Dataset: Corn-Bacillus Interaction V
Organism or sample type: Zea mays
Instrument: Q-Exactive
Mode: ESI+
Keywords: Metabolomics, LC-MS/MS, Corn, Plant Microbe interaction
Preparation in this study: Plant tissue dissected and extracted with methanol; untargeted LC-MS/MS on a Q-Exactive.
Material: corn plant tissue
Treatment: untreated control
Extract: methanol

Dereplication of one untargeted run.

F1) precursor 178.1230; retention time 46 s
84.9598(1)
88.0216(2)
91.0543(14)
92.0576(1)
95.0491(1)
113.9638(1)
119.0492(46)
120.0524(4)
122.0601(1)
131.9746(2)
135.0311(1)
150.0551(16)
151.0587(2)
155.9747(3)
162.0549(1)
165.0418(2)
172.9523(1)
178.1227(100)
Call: Composition C11H16NO+; not identified further.
Fragment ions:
- 178.1227 = C11H16NO+ precursor
- 119.0492 = C8H7O+ loss of C3H9N
- 91.0543 = C7H7+ loss of C4H9NO

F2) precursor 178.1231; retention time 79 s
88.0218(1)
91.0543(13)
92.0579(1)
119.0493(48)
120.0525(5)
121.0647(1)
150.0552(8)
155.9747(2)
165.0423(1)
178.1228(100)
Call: Composition C11H16NO+; not identified further.
Fragment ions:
- 178.1228 = C11H16NO+ precursor
- 119.0493 = C8H7O+ loss of C3H9N
- 91.0543 = C7H7+ loss of C4H9NO

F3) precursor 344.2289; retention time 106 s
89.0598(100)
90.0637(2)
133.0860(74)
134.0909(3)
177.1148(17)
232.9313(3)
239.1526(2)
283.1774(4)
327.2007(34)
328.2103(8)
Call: [M+NH4]+ of C14H30O8: heptaethylene glycol, OCCOCCOCCOCCOCCOCCOCCO. Class: Organooxygen compounds.
Ranked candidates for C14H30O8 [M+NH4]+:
- heptaethylene glycol, OCCOCCOCCOCCOCCOCCOCCO, p=96%
- other, p=4%
Fragment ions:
- 327.2007 = C14H31O8+ loss of NH3
- 177.1148 = C11H15NO+•
- 133.0860 = C6H13O3+
- 89.0598 = C4H9O2+

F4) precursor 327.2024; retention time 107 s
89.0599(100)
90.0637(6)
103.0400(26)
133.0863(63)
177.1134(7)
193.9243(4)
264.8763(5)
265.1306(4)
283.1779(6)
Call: [M+H]+ of C14H30O8: heptaethylene glycol, OCCOCCOCCOCCOCCOCCOCCO. Class: Organooxygen compounds.
Ranked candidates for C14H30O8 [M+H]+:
- heptaethylene glycol, OCCOCCOCCOCCOCCOCCOCCO, p=96%
- other, p=4%
Fragment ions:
- 133.0863 = C6H13O3+
- 103.0400 = C4H7O3+
- 89.0599 = C4H9O2+

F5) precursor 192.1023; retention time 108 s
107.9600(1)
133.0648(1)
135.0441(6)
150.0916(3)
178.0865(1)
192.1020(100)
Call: Composition C11H14NO2+; not identified further.
Fragment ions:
- 192.1020 = C11H14NO2+ precursor
- 178.0865 = C10H12NO2+ loss of CH2
- 150.0916 = C9H12NO+ loss of C2H2O
- 135.0441 = C8H7O2+ loss of C3H7N
- 133.0648 = C9H9O+ loss of C2H5NO
